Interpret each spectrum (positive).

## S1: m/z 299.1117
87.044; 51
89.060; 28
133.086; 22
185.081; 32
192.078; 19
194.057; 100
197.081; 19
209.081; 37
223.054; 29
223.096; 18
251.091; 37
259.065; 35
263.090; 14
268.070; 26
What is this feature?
The ion is C14H19O7+. (p = 0.98). Observed at 1.6 min.
Ranked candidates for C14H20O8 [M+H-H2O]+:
  COc1cc(OC2OC(CO)C(O)C2O)cc(OC)c1OC (in silico), p=8%
  COc1cc(OC2OCC(O)C(O)C2O)cc(OC)c1OC (in silico), p=4%
  other, p=88%
Peaks:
  263.090 C14H15O5+ (2 H2O lost)
  251.091 C13H15O5+ (CH4O2 lost)
  223.096 C12H15O4+ (C2H4O3 lost)
  209.081 C11H13O4+ (C3H6O3 lost)
  197.081 C10H13O4+ (C4H6O3 lost)
  194.057 C10H10O4+•
  192.078 C11H12O3+•
  185.081 C9H13O4+ (C5H6O3 lost)
  133.086 C6H13O3+ (C8H6O4 lost)
  89.060 C4H9O2+
  87.044 C4H7O2+

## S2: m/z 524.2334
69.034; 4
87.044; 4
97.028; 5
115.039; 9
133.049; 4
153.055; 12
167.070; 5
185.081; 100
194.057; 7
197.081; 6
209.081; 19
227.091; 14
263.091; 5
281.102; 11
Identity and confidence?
Ion C22H38NO13+, likely [M+NH4]+ of C22H34O13; structure open. (p = 0.98). Observed at 1.7 min.
Peaks:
  281.102 C14H17O6+
  263.091 C14H15O5+
  227.091 C11H15O5+
  209.081 C11H13O4+
  197.081 C10H13O4+
  185.081 C9H13O4+
  167.070 C9H11O3+
  153.055 C8H9O3+
  133.049 C5H9O4+
  115.039 C5H7O3+
  97.028 C5H5O2+

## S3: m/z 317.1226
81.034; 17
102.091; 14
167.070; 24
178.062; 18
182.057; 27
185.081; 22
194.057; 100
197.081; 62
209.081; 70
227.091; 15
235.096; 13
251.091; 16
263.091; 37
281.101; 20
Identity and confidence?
Ion C14H21O8+, likely [M+H]+ of C14H20O8; structure open. (p = 0.97). Observed at 1.7 min.
Peaks:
  281.101 C14H17O6+ (2 H2O lost)
  263.091 C14H15O5+ (3 H2O lost)
  251.091 C13H15O5+ (CH6O3 lost)
  235.096 C13H15O4+ (CH6O4 lost)
  227.091 C11H15O5+ (C3H6O3 lost)
  209.081 C11H13O4+ (C3H8O4 lost)
  197.081 C10H13O4+ (C4H8O4 lost)
  194.057 C10H10O4+•
  185.081 C9H13O4+ (C5H8O4 lost)
  182.057 C9H10O4+•
  178.062 C10H10O3+•
  167.070 C9H11O3+ (C5H10O5 lost)
  81.034 C5H5O+

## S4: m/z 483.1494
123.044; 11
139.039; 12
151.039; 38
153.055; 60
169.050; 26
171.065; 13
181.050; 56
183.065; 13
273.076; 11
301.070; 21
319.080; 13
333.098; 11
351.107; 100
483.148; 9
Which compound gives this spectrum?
Ion C22H27O12+, likely [M+H]+ of C22H26O12; structure open. (p = 0.85). Observed at 1.7 min.
Peaks:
  483.148 C22H27O12+ (precursor)
  351.107 C17H19O8+ (C5H8O4 lost)
  333.098 C17H17O7+ (C5H10O5 lost)
  319.080 C16H15O7+ (C6H12O5 lost)
  301.070 C16H13O6+ (C6H14O6 lost)
  273.076 C15H13O5+
  183.065 C9H11O4+
  181.050 C9H9O4+
  171.065 C8H11O4+
  169.050 C8H9O4+
  153.055 C8H9O3+
  151.039 C8H7O3+
  139.039 C7H7O3+
  123.044 C7H7O2+

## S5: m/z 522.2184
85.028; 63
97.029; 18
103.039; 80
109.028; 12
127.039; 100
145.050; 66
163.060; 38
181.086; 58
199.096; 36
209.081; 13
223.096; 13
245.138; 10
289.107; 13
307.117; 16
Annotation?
Ion C22H36NO13+, likely [M+NH4]+ of C22H32O13; structure open. (p = 0.99). Observed at 1.8 min.
Peaks:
  245.138 C12H21O5+
  223.096 C12H15O4+
  209.081 C11H13O4+
  199.096 C10H15O4+
  181.086 C10H13O3+
  163.060 C6H11O5+
  145.050 C6H9O4+
  127.039 C6H7O3+
  109.028 C6H5O2+
  103.039 C4H7O3+
  97.029 C5H5O2+
  85.028 C4H5O2+

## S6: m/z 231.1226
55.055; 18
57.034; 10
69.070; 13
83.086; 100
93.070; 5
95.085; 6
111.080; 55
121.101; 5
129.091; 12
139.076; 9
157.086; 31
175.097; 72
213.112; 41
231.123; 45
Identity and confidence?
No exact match. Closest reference: Suberyl glycine, O=C(O)CCCCCCC(=O)NCC(=O)O ([M+H]+ 232.1179), shifted by -0.9952 (+CH -N). 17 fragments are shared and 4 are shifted. Likely C11H18O5, observed as [M+H]+. The scaffold is a hypothesis. Observed at 2.0 min.
Peaks:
  231.123 C11H19O5+ (precursor)
  213.112 C11H17O4+ (H2O lost)
  175.097 C8H15O4+ (C3H4O lost)
  157.086 C8H13O3+ (C3H6O2 lost)
  139.076 C8H11O2+ (C3H8O3 lost)
  129.091 C7H13O2+ (C4H6O3 lost)
  111.080 C7H11O+ (C4H8O4 lost)
  95.085 C7H11+ (C4H8O5 lost)
  93.070 C7H9+ (C4H10O5 lost)
  83.086 C6H11+ (C5H8O5 lost)
  69.070 C5H9+ (C6H10O5 lost)
  55.055 C4H7+ (C7H12O5 lost)

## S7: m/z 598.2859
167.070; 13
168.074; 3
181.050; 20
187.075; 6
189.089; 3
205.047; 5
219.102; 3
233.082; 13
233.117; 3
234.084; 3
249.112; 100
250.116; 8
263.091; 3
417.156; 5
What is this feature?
Ion C29H44NO12+, likely [M+NH4]+ of C29H40O12; structure open. Likely class: Lignan glycosides. (p = 0.95). Observed at 2.1 min.
Peaks:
  249.112 C14H17O4+
  233.082 C13H13O4+
  187.075 C12H11O2+
  181.050 C9H9O4+
  167.070 C9H11O3+

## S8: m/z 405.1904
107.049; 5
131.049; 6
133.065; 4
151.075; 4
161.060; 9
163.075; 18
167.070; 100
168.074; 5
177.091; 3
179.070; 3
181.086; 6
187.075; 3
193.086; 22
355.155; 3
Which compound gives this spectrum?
The ion is C22H29O7+. (p = 1.00). Observed at 2.2 min.
Peaks:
  193.086 C11H13O3+
  181.086 C10H13O3+
  167.070 C9H11O3+
  163.075 C10H11O2+
  161.060 C10H9O2+
  151.075 C9H11O2+
  133.065 C9H9O+
  131.049 C9H7O+
  107.049 C7H7O+

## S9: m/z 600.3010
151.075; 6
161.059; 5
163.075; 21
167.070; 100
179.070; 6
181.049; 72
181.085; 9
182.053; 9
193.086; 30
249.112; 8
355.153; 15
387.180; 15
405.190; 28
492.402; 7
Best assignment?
Ion C29H46NO12+, likely [M+NH4]+ of C29H42O12; structure open. (p = 0.96). Observed at 2.2 min.
Peaks:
  405.190 C22H29O7+ (C7H17NO5 lost)
  249.112 C14H17O4+
  193.086 C11H13O3+
  181.085 C10H13O3+
  181.049 C9H9O4+
  179.070 C10H11O3+
  167.070 C9H11O3+
  163.075 C10H11O2+
  161.059 C10H9O2+
  151.075 C9H11O2+

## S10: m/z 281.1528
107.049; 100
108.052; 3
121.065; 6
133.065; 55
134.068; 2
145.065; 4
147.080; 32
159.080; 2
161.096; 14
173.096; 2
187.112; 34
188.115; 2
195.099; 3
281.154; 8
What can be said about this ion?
The ion is C19H21O2+. (p = 0.98). Observed at 2.3 min.
Peaks:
  281.154 C19H21O2+ (precursor)
  187.112 C13H15O+ (C6H6O lost)
  161.096 C11H13O+ (C8H8O lost)
  147.080 C10H11O+ (C9H10O lost)
  145.065 C10H9O+ (C9H12O lost)
  133.065 C9H9O+ (C10H12O lost)
  121.065 C8H9O+ (C11H12O lost)
  107.049 C7H7O+ (C12H14O lost)

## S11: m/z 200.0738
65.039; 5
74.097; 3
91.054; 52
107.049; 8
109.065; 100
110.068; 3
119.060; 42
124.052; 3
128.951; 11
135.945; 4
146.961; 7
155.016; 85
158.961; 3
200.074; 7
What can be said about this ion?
The ion is C9H14NO2S+. Likely class: Benzene and substituted derivatives. (p = 1.00). Observed at 2.9 min.
Peaks:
  200.074 C9H14NO2S+ (precursor)
  155.016 C7H7O2S+ (C2H7N lost)
  109.065 C7H9O+ (C2H5NOS lost)
  107.049 C7H7O+ (C2H7NOS lost)
  91.054 C7H7+ (C2H7NO2S lost)
  65.039 C5H5+ (C4H9NO2S lost)

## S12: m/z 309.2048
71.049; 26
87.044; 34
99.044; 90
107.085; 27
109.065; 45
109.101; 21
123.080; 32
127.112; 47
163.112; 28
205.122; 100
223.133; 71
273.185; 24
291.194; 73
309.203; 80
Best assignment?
Unknown. Observed at 3.0 min.

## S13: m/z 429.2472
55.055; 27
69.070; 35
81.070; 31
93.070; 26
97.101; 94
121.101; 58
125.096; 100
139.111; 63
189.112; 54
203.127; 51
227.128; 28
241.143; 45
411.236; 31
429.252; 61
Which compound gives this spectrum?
Unassigned. Observed at 3.4 min.

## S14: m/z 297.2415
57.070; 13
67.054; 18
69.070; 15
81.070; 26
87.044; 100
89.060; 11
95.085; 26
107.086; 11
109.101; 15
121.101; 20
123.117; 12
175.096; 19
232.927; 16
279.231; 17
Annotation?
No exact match. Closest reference: FA 18:1 ([M+H-H2O]+ 265.2526), shifted by +31.9898 (+O2). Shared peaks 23, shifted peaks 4. That gives C18H33O3+. The formula is firmer than the structure. Observed at 4.2 min.
Peaks:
  279.231 C18H31O2+ (H2O lost)
  123.117 C9H15+ (C9H18O3 lost)
  121.101 C9H13+ (C9H20O3 lost)
  109.101 C8H13+ (C10H20O3 lost)
  107.086 C8H11+ (C10H22O3 lost)
  95.085 C7H11+
  87.044 C4H7O2+
  81.070 C6H9+
  69.070 C5H9+
  67.054 C5H7+
  57.070 C4H9+

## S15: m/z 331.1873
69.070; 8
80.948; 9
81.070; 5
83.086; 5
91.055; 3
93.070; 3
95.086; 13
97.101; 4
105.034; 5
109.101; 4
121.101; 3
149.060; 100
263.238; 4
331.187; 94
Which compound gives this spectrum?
The ion is C18H28NaO4+. This ion alone may not settle the call. (p = 0.96). Observed at 4.3 min.
Peaks:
  331.187 C18H28NaO4+ (precursor)
  149.060 C9H9O2+ (C9H19NaO2 lost)
  105.034 C7H5O+
  97.101 C7H13+
  95.086 C7H11+
  83.086 C6H11+
  81.070 C6H9+
  69.070 C5H9+

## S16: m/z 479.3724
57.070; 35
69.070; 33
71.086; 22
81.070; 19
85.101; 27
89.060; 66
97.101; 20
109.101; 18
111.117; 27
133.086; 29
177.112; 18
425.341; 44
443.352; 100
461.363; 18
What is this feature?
Ion C29H51O5+, likely [M+H]+ of C29H50O5; structure open. (p = 0.93). Observed at 4.8 min.
Peaks:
  461.363 C29H49O4+ (H2O lost)
  443.352 C29H47O3+ (2 H2O lost)
  425.341 C29H45O2+ (3 H2O lost)
  111.117 C8H15+
  109.101 C8H13+
  97.101 C7H13+
  85.101 C6H13+
  81.070 C6H9+
  71.086 C5H11+
  69.070 C5H9+
  57.070 C4H9+

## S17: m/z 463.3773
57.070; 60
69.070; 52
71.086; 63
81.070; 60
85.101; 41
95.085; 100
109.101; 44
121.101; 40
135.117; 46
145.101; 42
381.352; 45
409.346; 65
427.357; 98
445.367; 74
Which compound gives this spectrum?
Ion C29H51O4+, likely [M+H]+ of C29H50O4; structure open. (p = 0.91). Observed at 4.9 min.
Ranked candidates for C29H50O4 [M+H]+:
  CCC(CCC(C)C1CCC2C3COC(=O)C4CC(O)C(O)CC4(C)C3CCC12C)C(C)C, p=21%
  CCC(CCC(C)C1CCC2C3CC(=O)OC4(O)CC(O)CCC4(C)C3CCC12C)C(C)C (in silico), p=5%
  CCC(CCC(C)C1CCC2C(CC(=O)O)C(C3(C)CCC(O)CC3=O)CCC12C)C(C)C (in silico), p=3%
  other, p=71%
Peaks:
  445.367 C29H49O3+ (H2O lost)
  427.357 C29H47O2+ (2 H2O lost)
  409.346 C29H45O+ (3 H2O lost)
  381.352 C28H45+ (CH6O4 lost)
  145.101 C11H13+
  135.117 C10H15+
  121.101 C9H13+
  109.101 C8H13+
  95.085 C7H11+
  85.101 C6H13+
  81.070 C6H9+
  71.086 C5H11+
  69.070 C5H9+
  57.070 C4H9+

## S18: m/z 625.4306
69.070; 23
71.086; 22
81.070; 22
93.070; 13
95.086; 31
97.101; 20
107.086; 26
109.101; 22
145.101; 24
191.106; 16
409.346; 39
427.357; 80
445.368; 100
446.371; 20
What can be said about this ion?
Ion C35H61O9+, likely [M+H]+ of C35H60O9; structure open. (p = 0.91). Observed at 4.9 min.
Peaks:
  445.368 C29H49O3+ (C6H12O6 lost)
  427.357 C29H47O2+ (C6H14O7 lost)
  191.106 C12H15O2+
  145.101 C11H13+
  109.101 C8H13+
  107.086 C8H11+
  97.101 C7H13+
  95.086 C7H11+
  93.070 C7H9+
  81.070 C6H9+
  71.086 C5H11+
  69.070 C5H9+

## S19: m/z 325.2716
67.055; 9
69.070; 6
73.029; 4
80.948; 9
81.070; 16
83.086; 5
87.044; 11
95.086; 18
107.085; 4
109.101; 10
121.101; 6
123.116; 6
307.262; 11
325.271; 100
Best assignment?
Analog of FA 18:2;O; mass difference +28.0313, +C2H4. 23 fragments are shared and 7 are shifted. Ion C20H37O3+, neutral C20H36O3. The link is tentative. Observed at 5.1 min.
Peaks:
  325.271 C20H37O3+ (precursor)
  307.262 C20H35O2+ (H2O lost)
  123.116 C9H15+
  121.101 C9H13+
  109.101 C8H13+
  107.085 C8H11+
  95.086 C7H11+
  83.086 C6H11+
  81.070 C6H9+
  69.070 C5H9+
  67.055 C5H7+

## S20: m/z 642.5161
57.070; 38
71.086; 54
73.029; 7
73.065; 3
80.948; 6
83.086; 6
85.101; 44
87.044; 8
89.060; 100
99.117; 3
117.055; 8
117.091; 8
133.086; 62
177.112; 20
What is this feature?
Ion C33H72NO10+, likely [M+NH4]+ of C33H68O10; structure open. Likely class: Organooxygen compounds. (p = 0.98). Observed at 5.2 min.
Ranked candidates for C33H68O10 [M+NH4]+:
  CCCCCCCCCCCCCCCOCCOCCOCCOCCOCCOCCOCCOCCOCCO, p=30%
  other, p=70%
Peaks:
  177.112 C8H17O4+
  133.086 C6H13O3+
  117.091 C6H13O2+
  117.055 C5H9O3+
  89.060 C4H9O2+
  87.044 C4H7O2+
  85.101 C6H13+
  83.086 C6H11+
  73.029 C3H5O2+
  71.086 C5H11+
  57.070 C4H9+

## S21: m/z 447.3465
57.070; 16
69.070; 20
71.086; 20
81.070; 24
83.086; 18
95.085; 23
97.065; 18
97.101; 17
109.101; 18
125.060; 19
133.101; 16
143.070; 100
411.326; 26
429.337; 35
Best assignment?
The ion is C28H47O4+. (p = 0.97). Observed at 5.3 min.
Peaks:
  429.337 C28H45O3+ (H2O lost)
  411.326 C28H43O2+ (2 H2O lost)
  143.070 C7H11O3+
  133.101 C10H13+
  125.060 C7H9O2+
  109.101 C8H13+
  97.101 C7H13+
  97.065 C6H9O+
  95.085 C7H11+
  83.086 C6H11+
  81.070 C6H9+
  71.086 C5H11+
  69.070 C5H9+
  57.070 C4H9+

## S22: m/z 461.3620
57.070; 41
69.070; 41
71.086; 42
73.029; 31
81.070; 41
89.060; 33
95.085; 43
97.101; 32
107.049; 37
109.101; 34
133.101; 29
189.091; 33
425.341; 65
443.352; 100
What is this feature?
The ion is C29H49O4+. (p = 0.99). Observed at 5.4 min.
Peaks:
  443.352 C29H47O3+ (H2O lost)
  425.341 C29H45O2+ (2 H2O lost)
  189.091 C12H13O2+
  133.101 C10H13+
  109.101 C8H13+
  107.049 C7H7O+
  97.101 C7H13+
  95.085 C7H11+
  81.070 C6H9+
  73.029 C3H5O2+
  71.086 C5H11+
  69.070 C5H9+
  57.070 C4H9+

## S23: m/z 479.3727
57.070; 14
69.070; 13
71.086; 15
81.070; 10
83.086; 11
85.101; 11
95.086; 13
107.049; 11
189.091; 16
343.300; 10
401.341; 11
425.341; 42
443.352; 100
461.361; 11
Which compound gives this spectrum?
Ion C29H51O5+, likely [M+H]+ of C29H50O5; structure open. (p = 0.87). Observed at 5.5 min.
Peaks:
  461.361 C29H49O4+ (H2O lost)
  443.352 C29H47O3+ (2 H2O lost)
  425.341 C29H45O2+ (3 H2O lost)
  401.341 C27H45O2+ (C2H6O3 lost)
  343.300 C24H39O+ (C5H12O4 lost)
  189.091 C12H13O2+
  107.049 C7H7O+
  95.086 C7H11+
  85.101 C6H13+
  83.086 C6H11+
  81.070 C6H9+
  71.086 C5H11+
  69.070 C5H9+
  57.070 C4H9+

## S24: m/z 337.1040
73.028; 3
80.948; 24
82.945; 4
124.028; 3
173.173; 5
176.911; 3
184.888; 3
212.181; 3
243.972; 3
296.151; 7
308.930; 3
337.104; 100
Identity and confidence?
Unassigned. Observed at 5.6 min.

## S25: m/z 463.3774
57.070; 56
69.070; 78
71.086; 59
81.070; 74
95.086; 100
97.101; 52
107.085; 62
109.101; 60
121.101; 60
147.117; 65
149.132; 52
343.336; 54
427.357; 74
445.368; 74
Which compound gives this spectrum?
Ion C29H51O4+, likely [M+H]+ of C29H50O4; structure open. (p = 0.84). Observed at 5.8 min.
Ranked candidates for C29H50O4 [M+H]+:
  CCC(CCC(C)C1CCC2C3COC(=O)C4CC(O)C(O)CC4(C)C3CCC12C)C(C)C, p=33%
  5alpha,6beta-dihydroxycholestan-3beta-yl acetate, CC(=O)OC1CCC2(C)C3CCC4(C)C(C(C)CCCC(C)C)CCC4C3CC(O)C2(O)C1, p=10%
  CC(=O)C12OC(C)(CCCC(C)CCCC(C)CCCC(C)C)CCC1(O)C(=O)C(C)=C2C, p=5%
  CC(=O)OC1CC2C3CCC(C(C)CCCC(C)C)C3(C)CCC2C2(C)CCC(O)CC12O, p=5%
  other, p=47%
Peaks:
  445.368 C29H49O3+ (H2O lost)
  427.357 C29H47O2+ (2 H2O lost)
  343.336 C25H43+ (C4H8O4 lost)
  149.132 C11H17+
  147.117 C11H15+
  121.101 C9H13+
  109.101 C8H13+
  107.085 C8H11+
  97.101 C7H13+
  95.086 C7H11+
  81.070 C6H9+
  71.086 C5H11+
  69.070 C5H9+
  57.070 C4H9+

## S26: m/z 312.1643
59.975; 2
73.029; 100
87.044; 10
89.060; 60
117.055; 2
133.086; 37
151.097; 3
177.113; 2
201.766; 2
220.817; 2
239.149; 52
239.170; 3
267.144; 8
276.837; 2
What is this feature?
The ion is C12H26NO8+. Likely class: Carboxylic acids and derivatives. (p = 0.97). Observed at 6.1 min.
Peaks:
  267.144 C11H23O7+ (CH3NO lost)
  239.149 C10H23O6+ (C2H3NO2 lost)
  133.086 C6H13O3+ (C6H13NO5 lost)
  89.060 C4H9O2+
  87.044 C4H7O2+
  73.029 C3H5O2+

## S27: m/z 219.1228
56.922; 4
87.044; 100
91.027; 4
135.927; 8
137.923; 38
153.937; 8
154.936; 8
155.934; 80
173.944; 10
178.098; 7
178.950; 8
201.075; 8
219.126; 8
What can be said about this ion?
Unknown. Observed at 6.3 min.

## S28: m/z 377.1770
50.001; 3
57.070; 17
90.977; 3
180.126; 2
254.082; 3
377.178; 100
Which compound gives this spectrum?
Ion C15H30NaO9+, likely [M+Na]+ of C15H30O9; structure open. Likely class: Carboxylic acids and derivatives. This ion alone may not settle the call. (p = 0.92). Observed at 7.1 min.
Peaks:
  377.178 C15H30NaO9+ (precursor)
  57.070 C4H9+

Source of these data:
Source given for the study: environmental samples
Mass spectrometer: Q Exactive
Preparation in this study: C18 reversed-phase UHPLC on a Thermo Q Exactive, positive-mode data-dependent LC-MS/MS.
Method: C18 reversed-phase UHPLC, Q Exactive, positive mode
Dataset: EMP 500 Metabolomics
Repository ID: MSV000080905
